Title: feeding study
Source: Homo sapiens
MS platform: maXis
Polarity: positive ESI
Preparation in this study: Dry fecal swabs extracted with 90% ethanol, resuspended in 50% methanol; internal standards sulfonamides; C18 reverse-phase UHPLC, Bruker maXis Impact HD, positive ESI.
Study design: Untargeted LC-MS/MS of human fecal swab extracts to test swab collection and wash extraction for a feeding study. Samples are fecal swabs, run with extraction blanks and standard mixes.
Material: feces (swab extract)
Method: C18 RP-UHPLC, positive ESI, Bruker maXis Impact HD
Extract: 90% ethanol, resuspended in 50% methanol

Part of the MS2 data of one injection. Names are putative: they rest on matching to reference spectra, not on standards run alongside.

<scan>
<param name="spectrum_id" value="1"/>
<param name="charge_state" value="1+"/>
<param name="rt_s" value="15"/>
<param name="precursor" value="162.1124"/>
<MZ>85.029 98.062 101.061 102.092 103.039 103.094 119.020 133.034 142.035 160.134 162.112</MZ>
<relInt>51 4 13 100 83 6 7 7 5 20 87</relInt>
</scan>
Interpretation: Composition C7H16NO3+; not identified further. Likely class: Organonitrogen compounds.
Annotated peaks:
- 85.029 = C4H5O2+
- 101.061 = C5H9O2+
- 102.092 = C5H12NO+
- 103.039 = C4H7O3+
- 162.112 = precursor

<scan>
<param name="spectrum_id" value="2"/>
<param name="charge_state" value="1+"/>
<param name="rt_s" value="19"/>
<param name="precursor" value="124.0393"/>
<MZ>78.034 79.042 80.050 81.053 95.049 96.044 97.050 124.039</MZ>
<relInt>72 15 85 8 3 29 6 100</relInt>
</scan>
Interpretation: [M+H]+, C6H5NO2, c1(C(=O)O)cccnc1, nicotinic acid [level 2] Alternative with the same formula: Isonicotinic acid (O=C(O)c1ccncc1). Compound class: Organoheterocyclic compounds / Pyridines and derivatives.
Annotated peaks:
- 78.034 = C5H4N+
- 80.050 = C5H6N+
- 96.044 = C5H6NO+
- 124.039 = precursor

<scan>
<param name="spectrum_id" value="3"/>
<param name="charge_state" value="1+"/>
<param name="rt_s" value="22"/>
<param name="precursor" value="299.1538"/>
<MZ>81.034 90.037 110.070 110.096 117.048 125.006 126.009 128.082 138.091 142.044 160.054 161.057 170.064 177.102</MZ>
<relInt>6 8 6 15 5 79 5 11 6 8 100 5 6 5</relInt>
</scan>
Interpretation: Ion C13H23N4O2S+, likely [M+H]+ of C13H22N4O2S; structure open. Likely class: Organonitrogen compounds.
Annotated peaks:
- 81.034 = C5H5O+
- 90.037 = C3H8NS+
- 110.096 = C7H12N+
- 117.048 = C4H9N2S+
- 125.006 = C6H5OS+
- 128.082 = C5H10N3O+
- 138.091 = C8H12NO+
- 142.044 = C5H8N3S+
- 160.054 = C5H10N3OS+
- 170.064 = C8H12NOS+
- 177.102 = C10H13N2O+

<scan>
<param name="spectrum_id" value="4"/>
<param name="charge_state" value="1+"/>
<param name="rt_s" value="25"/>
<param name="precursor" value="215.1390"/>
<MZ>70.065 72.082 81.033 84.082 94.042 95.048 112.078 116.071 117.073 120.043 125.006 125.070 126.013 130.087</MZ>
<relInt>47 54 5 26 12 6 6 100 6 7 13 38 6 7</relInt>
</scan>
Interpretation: Ion C10H19N2O3+, likely [M+H]+ of C10H18N2O3; structure open. Likely class: Carboxylic acids and derivatives.
Annotated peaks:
- 70.065 = C4H8N+
- 72.082 = C4H10N+
- 81.033 = C5H5O+
- 94.042 = C6H6O+•
- 95.048 = C6H7O+
- 116.071 = C5H10NO2+

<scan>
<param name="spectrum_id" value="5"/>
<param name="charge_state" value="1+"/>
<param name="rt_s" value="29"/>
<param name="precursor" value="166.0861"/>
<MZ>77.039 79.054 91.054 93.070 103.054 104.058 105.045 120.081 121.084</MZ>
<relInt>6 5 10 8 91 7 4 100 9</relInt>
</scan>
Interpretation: Composition C9H12NO2+; not identified further. Possibly formed in the source.
Annotated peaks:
- 77.039 = C6H5+
- 79.054 = C6H7+
- 91.054 = C7H7+
- 93.070 = C7H9+
- 103.054 = C8H7+
- 120.081 = C8H10N+

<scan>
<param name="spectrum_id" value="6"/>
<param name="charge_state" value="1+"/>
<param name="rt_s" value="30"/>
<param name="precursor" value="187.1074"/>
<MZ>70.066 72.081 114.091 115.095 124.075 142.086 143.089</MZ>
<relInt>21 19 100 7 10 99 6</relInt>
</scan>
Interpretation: Ion C8H15N2O3+, likely [M+H]+ of C8H14N2O3; structure open. Likely class: Carboxylic acids and derivatives.
Annotated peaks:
- 70.066 = C4H8N+
- 72.081 = C4H10N+
- 114.091 = C6H12NO+
- 124.075 = C7H10NO+
- 142.086 = C7H12NO2+

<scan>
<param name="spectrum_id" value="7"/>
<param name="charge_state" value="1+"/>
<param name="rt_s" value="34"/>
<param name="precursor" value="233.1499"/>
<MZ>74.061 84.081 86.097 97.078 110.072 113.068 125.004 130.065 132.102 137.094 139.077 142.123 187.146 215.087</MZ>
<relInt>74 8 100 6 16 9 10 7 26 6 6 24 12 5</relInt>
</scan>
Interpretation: Ion C10H21N2O4+, likely [M+H]+ of C10H20N2O4; structure open. Likely class: Carboxylic acids and derivatives.
Annotated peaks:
- 74.061 = C3H8NO+
- 84.081 = C5H10N+
- 86.097 = C5H12N+
- 130.065 = C9H8N+
- 132.102 = C6H14NO2+
- 142.123 = C8H16NO+
Candidates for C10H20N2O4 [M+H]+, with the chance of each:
- Thr-Ile, CCC(C)C(NC(=O)C(N)C(C)O)C(=O)O: 18%
- Threonylleucine, CC(C)CC(NC(=O)C(N)C(C)O)C(=O)O: 6%
- other: 76%

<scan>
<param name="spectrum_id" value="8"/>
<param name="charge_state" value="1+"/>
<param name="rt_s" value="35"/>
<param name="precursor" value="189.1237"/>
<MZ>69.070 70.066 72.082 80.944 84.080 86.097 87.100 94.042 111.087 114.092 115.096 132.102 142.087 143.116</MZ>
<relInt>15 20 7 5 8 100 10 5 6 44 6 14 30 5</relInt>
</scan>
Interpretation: Ion C8H17N2O3+, likely [M+H]+ of C8H16N2O3; structure open. Likely class: Carboxylic acids and derivatives.
Annotated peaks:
- 69.070 = C5H9+
- 70.066 = C4H8N+
- 84.080 = C5H10N+
- 86.097 = C5H12N+
- 114.092 = C6H12NO+
- 132.102 = C6H14NO2+
- 142.087 = C7H12NO2+

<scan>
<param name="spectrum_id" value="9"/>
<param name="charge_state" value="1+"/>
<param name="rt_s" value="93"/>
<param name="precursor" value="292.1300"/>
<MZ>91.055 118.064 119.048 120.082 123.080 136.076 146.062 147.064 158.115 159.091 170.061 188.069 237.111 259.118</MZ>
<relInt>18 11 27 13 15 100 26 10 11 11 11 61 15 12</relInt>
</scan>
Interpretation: Composition C14H18N3O4+; not identified further. Likely class: Carboxylic acids and derivatives.
Annotated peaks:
- 91.055 = C7H7+
- 119.048 = C6H5N3+•
- 120.082 = C8H10N+
- 123.080 = C8H11O+
- 136.076 = C8H10NO+
- 159.091 = C10H11N2+
- 237.111 = C13H17O4+
Candidates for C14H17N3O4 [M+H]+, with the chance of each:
- NC(CO)C(=O)NC(Cc1c[nH]c2ccccc12)C(=O)O: 30%
- Trp-Ser, NC(Cc1c[nH]c2ccccc12)C(=O)NC(CO)C(=O)O: 3%
- other: 67%

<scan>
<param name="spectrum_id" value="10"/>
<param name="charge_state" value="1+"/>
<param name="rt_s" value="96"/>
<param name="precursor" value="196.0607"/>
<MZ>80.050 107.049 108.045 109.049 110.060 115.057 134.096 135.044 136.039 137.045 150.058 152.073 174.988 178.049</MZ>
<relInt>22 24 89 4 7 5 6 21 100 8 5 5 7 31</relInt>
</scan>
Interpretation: Level 3: C9H9NO4 | [M+H]+ | N-Acetyl Mesalazine or isomer | O=C(C)Nc1ccc(O)c(C(=O)O)c1. Compound class: Benzene and substituted derivatives.
Annotated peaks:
- 80.050 = C5H6N+
- 108.045 = C6H6NO+
- 110.060 = C6H8NO+
- 136.039 = C7H6NO2+
- 178.049 = C9H8NO3+

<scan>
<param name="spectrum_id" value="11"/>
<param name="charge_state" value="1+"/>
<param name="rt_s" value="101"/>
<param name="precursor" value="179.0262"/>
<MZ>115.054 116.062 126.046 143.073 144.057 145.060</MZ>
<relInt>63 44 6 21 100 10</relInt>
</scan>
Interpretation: Ion C10H8ClO+, likely [M+H]+ of C10H7ClO; structure open. Likely class: Naphthalenes.
Annotated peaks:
- 115.054 = C9H7+
- 116.062 = C9H8+•
- 144.057 = C10H8O+•
Candidates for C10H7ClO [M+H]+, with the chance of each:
- 4-chloronaphthalen-1-ol, Oc1ccc(Cl)c2ccccc12: 7%
- 2-Chloro-6-naphthol, Oc1ccc2cc(Cl)ccc2c1: 4%
- other: 89%

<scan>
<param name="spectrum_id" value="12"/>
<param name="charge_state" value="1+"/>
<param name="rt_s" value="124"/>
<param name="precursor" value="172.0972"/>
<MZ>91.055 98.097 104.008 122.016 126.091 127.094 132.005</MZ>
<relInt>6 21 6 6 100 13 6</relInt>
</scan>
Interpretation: Ion C8H14NO3+, likely [M+H]+ of C8H13NO3; structure open. Likely class: Carboxylic acids and derivatives.
Annotated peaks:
- 91.055 = C7H7+
- 98.097 = C6H12N+
- 126.091 = C7H12NO+

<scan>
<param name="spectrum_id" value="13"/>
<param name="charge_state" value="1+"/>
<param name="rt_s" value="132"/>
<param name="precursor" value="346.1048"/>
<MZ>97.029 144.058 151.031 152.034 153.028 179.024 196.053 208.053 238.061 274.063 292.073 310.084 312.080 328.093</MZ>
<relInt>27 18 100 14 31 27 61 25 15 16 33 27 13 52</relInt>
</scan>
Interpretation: Ion C15H21ClNO6+, likely [M+H]+ of C15H20ClNO6; structure open.
Annotated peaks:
- 97.029 = C5H5O2+
- 144.058 = C7H11ClN+
- 151.031 = C9H8Cl+
- 196.053 = C10H11ClNO+
- 208.053 = C11H11ClNO+
- 274.063 = C15H13ClNO2+
- 292.073 = C15H15ClNO3+
- 310.084 = C15H17ClNO4+
- 328.093 = C15H19ClNO5+

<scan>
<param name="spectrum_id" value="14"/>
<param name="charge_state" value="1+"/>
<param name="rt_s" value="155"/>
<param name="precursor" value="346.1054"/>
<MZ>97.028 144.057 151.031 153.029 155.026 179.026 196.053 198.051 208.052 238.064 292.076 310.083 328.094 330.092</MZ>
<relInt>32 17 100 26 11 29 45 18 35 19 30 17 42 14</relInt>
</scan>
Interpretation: Ion C15H21ClNO6+, likely [M+H]+ of C15H20ClNO6; structure open.
Annotated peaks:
- 97.028 = C5H5O2+
- 144.057 = C7H11ClN+
- 151.031 = C9H8Cl+
- 155.026 = C8H8ClO+
- 179.026 = C10H8ClO+
- 196.053 = C10H11ClNO+
- 208.052 = C11H11ClNO+
- 238.064 = C12H13ClNO2+
- 310.083 = C15H17ClNO4+
- 328.094 = C15H19ClNO5+

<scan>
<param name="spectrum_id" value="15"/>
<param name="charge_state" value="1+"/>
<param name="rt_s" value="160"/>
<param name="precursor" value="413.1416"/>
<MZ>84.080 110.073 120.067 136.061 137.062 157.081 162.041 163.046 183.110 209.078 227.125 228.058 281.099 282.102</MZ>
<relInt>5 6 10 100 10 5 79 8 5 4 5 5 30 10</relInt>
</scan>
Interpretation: Level 3: C15H20N6O8 | [M+H]+ | N6-Threonylcarbamoyladenosine or isomer | CC(O)C(NC(=O)Nc1ncnc2c1ncn2C1OC(CO)C(O)C1O)C(=O)O. Compound class: Nucleosides, nucleotides, and analogues > Purine nucleosides.
Annotated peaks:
- 162.041 = C6H4N5O+
- 281.099 = C10H13N6O4+

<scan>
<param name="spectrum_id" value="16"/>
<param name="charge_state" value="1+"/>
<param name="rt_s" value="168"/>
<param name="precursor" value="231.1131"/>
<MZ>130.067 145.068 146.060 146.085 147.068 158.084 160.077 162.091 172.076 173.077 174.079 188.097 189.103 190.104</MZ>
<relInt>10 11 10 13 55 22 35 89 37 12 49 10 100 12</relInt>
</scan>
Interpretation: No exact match. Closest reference: 1,2,3,4-Tetrahydro-6-Methoxy-1-oxo-beta-carboline, COc1ccc2[nH]c3c(c2c1)CCNC3=O ([M+H]+ 217.0972), shifted by +14.0157 (+CH2). Likely C13H14N2O2, observed as [M+H]+. The scaffold is a hypothesis.
Annotated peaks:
- 146.060 = C9H8NO+
- 147.068 = C9H9NO+•
- 158.084 = C10H10N2+•
- 160.077 = C10H10NO+
- 162.091 = C10H12NO+
- 172.076 = C11H10NO+
- 174.079 = C10H10N2O+•
- 189.103 = C11H13N2O+

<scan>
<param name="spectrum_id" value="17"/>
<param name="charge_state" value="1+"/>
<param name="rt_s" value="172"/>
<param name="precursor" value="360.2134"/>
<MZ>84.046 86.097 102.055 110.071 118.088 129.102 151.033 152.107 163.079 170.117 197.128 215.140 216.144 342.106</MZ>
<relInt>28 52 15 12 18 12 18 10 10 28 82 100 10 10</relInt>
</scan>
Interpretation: Ion C16H30N3O6+, likely [M+H]+ of C16H29N3O6; structure open.
Annotated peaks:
- 86.097 = C5H12N+
- 102.055 = C4H8NO2+
- 110.071 = C5H8N3+
- 129.102 = C6H13N2O+
- 152.107 = C9H14NO+
- 197.128 = C10H17N2O2+
- 215.140 = C10H19N2O3+
Candidates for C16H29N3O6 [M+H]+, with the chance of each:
- Glu-Ile-Val, CCC(C)C(NC(=O)C(N)CCC(=O)O)C(=O)NC(C(=O)O)C(C)C: 8%
- Glu-Leu-Val, CC(C)CC(NC(=O)C(N)CCC(=O)O)C(=O)NC(C(=O)O)C(C)C: 8%
- other: 84%

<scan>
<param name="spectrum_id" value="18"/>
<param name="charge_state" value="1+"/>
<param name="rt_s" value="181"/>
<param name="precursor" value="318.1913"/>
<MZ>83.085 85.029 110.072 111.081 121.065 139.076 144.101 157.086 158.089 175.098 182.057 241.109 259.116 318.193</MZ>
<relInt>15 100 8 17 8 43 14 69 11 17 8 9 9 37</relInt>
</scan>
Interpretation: acylcarnitine; CAR 8:1;O2; C15H27NO6; [M+H]+.
Annotated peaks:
- 83.085 = C6H11+
- 85.029 = C4H5O2+
- 111.081 = C7H11O+
- 121.065 = C8H9O+
- 139.076 = C8H11O2+
- 157.086 = C8H13O3+
- 318.193 = precursor

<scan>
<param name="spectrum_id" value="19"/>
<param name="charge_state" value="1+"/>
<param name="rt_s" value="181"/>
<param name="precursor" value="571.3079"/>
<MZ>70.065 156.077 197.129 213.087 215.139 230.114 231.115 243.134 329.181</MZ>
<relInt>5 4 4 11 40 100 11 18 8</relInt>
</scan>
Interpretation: Ion C25H43N6O9+, likely [M+H]+ of C25H42N6O9; structure open. Likely class: Polypeptides.
Annotated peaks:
- 70.065 = C4H8N+
- 156.077 = C6H10N3O2+
- 197.129 = C10H17N2O2+
- 215.139 = C10H19N2O3+
- 230.114 = C9H16N3O4+
- 243.134 = C11H19N2O4+
Candidates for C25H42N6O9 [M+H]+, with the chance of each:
- CCC(C)C(NC(=O)C(N)CCC(=O)O)C(=O)NC(C(=O)N1CCCC1C(=O)NC(CC(N)=O)C(=O)O)C(C)C: 49%
- other: 51%

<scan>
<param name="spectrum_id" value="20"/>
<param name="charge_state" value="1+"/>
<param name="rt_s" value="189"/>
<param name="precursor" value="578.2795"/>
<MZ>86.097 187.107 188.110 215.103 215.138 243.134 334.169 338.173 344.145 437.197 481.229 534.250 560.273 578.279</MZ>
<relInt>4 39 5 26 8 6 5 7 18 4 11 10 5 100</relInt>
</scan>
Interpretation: Ion C25H41N5NaO9+, likely [M+Na]+ of C25H41N5O9; structure open. This ion alone may not settle the call.
Annotated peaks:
- 86.097 = C5H12N+
- 187.107 = C8H15N2O3+
- 243.134 = C11H19N2O4+
- 334.169 = C10H25N5NaO6+
- 437.197 = C24H27N3O5+•
- 578.279 = precursor

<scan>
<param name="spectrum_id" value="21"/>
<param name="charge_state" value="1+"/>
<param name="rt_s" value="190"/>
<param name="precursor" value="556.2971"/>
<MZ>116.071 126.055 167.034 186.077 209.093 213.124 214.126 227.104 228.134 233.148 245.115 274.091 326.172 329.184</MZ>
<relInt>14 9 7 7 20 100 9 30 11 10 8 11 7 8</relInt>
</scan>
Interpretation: Ion C25H42N5O9+, likely [M+H]+ of C25H41N5O9; structure open.
Annotated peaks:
- 116.071 = C5H10NO2+
- 126.055 = C6H8NO2+
- 167.034 = C8H7O4+
- 209.093 = C10H13N2O3+
- 213.124 = C10H17N2O3+
- 228.134 = C10H18N3O3+
- 326.172 = C15H24N3O5+
Candidates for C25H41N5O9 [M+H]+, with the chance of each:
- CC(=O)NC(C(=O)NC(C(=O)NC(C(=O)N1CCCC1C(=O)N1CCCC1C(=O)O)C(C)C)C(C)O)C(C)O (in silico): 21%
- other: 79%

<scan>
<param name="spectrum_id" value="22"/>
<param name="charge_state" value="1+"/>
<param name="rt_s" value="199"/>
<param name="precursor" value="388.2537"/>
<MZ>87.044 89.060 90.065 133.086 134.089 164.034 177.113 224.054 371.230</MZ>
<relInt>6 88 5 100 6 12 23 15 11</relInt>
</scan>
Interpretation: Octaethylene glycol, OCCOCCOCCOCCOCCOCCOCCOCCO; C16H34O9, [M+NH4]+. No standard was run. Likely class: Organooxygen compounds.
Annotated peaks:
- 87.044 = C4H7O2+
- 89.060 = C4H9O2+
- 133.086 = C6H13O3+
- 177.113 = C8H17O4+
Candidates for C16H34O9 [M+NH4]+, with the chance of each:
- Octaethylene glycol, OCCOCCOCCOCCOCCOCCOCCOCCO: 90%
- other: 10%

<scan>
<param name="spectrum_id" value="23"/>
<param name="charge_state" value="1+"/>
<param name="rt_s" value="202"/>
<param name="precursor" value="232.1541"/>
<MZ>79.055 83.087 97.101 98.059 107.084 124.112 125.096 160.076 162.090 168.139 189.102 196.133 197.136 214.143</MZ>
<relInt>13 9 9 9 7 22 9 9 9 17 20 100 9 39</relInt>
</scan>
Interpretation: Composition C11H22NO4+; not identified further.
Annotated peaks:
- 79.055 = C6H7+
- 97.101 = C7H13+
- 98.059 = C5H8NO+
- 124.112 = C8H14N+
- 125.096 = C8H13O+
- 168.139 = C10H18NO+
- 196.133 = C11H18NO2+
- 214.143 = C11H20NO3+

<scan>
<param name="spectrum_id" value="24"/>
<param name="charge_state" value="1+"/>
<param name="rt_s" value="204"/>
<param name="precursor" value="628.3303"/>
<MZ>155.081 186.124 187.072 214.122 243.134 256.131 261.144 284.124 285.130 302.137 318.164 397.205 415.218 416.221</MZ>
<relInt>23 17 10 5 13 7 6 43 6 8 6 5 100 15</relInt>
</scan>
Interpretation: Ion C27H46N7O10+, likely [M+H]+ of C27H45N7O10; structure open.
Annotated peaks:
- 155.081 = C7H11N2O2+
- 186.124 = C8H16N3O2+
- 214.122 = C14H16NO+
- 256.131 = C12H14N7+
- 261.144 = C11H21N2O5+
- 415.218 = C18H31N4O7+
Candidates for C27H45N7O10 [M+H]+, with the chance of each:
- CCC(C)C(NC(=O)C(CCC(=O)O)NC(=O)CNC(=O)C1CCCN1C(=O)C(NC(=O)C(N)CC(N)=O)C(C)C)C(=O)O (in silico): 8%
- CC(C)CC(NC(=O)C(CCC(=O)O)NC(=O)CNC(=O)C1CCCN1C(=O)C(NC(=O)C(N)CC(N)=O)C(C)C)C(=O)O (in silico): 3%
- other: 89%

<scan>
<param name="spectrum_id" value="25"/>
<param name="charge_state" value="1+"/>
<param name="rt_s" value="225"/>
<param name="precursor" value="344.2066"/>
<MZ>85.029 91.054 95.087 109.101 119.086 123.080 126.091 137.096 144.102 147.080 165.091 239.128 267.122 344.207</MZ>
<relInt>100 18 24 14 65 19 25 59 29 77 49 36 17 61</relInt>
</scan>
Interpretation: Lipid: CAR 10:2;O2 (C17H29NO6, [M+H]+).
Annotated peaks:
- 85.029 = C4H5O2+
- 91.054 = C7H7+
- 109.101 = C8H13+
- 119.086 = C9H11+
- 123.080 = C8H11O+
- 126.091 = C7H12NO+
- 137.096 = C9H13O+
- 144.102 = C7H14NO2+
- 147.080 = C10H11O+
- 165.091 = C10H13O2+
- 239.128 = C13H19O4+
- 267.122 = C14H19O5+
- 344.207 = precursor

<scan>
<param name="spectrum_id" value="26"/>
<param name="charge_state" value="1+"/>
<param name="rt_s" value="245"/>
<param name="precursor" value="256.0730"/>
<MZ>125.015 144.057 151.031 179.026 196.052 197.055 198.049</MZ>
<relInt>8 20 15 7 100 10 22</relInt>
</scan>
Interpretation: Ion C12H15ClNO3+, likely [M+H]+ of C12H14ClNO3; structure open.
Annotated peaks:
- 125.015 = C7H6Cl+
- 144.057 = C7H11ClN+
- 151.031 = C9H8Cl+
- 179.026 = C10H8ClO+
- 196.052 = C10H11ClNO+
Candidates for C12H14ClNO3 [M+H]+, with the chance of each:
- 4-acetamido-3-(4-chlorophenyl)butanoic acid, CC(=O)NCC(CC(=O)O)c1ccc(Cl)cc1: 38%
- other: 62%

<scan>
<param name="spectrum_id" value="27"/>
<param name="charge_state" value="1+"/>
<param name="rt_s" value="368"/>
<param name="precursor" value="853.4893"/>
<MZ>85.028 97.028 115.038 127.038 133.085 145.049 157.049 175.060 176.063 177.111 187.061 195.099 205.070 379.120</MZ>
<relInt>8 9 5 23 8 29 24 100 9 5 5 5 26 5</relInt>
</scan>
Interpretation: Composition C45H73O15+; not identified further.
Annotated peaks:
- 85.028 = C4H5O2+
- 97.028 = C5H5O2+
- 127.038 = C6H7O3+
- 133.085 = C6H13O3+
- 145.049 = C6H9O4+
- 157.049 = C7H9O4+
- 175.060 = C7H11O5+
- 187.061 = C8H11O5+
- 205.070 = C8H13O6+

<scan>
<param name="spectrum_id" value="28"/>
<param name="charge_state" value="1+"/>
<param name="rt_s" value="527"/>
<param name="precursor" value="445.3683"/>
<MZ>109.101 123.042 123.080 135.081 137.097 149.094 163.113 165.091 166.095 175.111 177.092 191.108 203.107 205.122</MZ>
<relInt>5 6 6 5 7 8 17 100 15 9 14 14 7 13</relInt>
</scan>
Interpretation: Composition C29H49O3+; not identified further. Likely class: Prenol lipids.
Annotated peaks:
- 109.101 = C8H13+
- 123.080 = C8H11O+
- 135.081 = C9H11O+
- 137.097 = C9H13O+
- 165.091 = C10H13O2+
- 177.092 = C11H13O2+
- 191.108 = C12H15O2+
- 203.107 = C13H15O2+
- 205.122 = C13H17O2+

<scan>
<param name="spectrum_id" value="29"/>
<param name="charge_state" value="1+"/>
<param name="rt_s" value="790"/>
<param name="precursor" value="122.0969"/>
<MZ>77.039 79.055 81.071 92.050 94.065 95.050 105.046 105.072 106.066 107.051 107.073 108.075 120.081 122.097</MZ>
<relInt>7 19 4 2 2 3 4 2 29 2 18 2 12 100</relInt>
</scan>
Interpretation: Ion C8H12N+, likely [M+H]+ of C8H11N; structure open. Likely class: Pyridines and derivatives.
Annotated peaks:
- 77.039 = C6H5+
- 79.055 = C6H7+
- 81.071 = C6H9+
- 92.050 = C6H6N+
- 94.065 = C6H8N+
- 106.066 = C7H8N+
- 107.073 = C7H9N+•
- 122.097 = precursor
Candidates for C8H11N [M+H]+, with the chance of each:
- 2,4,6-Trimethylpyridine, Cc1cc(C)nc(C)c1: 38%
- 2,3,6-trimethylpyridine, Cc1ccc(C)c(C)n1: 4%
- other: 58%
